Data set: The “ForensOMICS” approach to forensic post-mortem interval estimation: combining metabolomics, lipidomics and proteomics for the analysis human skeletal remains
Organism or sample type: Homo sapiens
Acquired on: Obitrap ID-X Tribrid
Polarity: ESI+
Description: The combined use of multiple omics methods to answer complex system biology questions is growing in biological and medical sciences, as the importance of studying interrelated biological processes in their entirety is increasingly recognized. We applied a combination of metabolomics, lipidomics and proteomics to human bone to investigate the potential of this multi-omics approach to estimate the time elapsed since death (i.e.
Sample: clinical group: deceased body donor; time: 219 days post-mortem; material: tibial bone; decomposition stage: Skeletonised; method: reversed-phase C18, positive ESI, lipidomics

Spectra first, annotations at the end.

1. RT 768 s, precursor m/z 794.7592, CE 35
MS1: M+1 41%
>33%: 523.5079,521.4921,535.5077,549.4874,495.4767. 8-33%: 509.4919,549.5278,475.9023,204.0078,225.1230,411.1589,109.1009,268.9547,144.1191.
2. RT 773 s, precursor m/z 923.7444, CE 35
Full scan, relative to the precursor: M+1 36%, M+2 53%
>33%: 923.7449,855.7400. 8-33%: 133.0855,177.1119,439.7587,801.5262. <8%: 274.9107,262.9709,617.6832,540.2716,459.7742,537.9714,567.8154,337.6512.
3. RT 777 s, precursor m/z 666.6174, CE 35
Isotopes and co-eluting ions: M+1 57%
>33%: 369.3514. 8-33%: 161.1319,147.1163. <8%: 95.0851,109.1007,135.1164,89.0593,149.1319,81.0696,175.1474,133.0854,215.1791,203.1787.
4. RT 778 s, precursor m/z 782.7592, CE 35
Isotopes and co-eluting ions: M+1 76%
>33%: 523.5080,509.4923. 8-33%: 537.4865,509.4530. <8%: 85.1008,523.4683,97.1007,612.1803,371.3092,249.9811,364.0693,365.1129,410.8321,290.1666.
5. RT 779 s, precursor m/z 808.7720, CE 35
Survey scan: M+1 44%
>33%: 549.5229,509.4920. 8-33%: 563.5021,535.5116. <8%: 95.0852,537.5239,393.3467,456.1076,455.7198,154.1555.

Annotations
1 (794.7592): Likely formula C50H96O5 ([M+NH4]+, ion C50H100NO5+). Class: Glycerolipids. (p = 1.00)
2 (923.7444): Tentative composition C57H104KO6+.
3 (666.6174): Level 3: CE 18:2 | C45H76O2 | [M+NH4]+.
4 (782.7592): Likely formula C49H96O5 ([M+NH4]+, ion C49H100NO5+). (p = 0.97)
5 (808.7720): Likely formula C51H98O5 ([M+NH4]+, ion C51H102NO5+). Class: Glycerolipids. (p = 0.97)
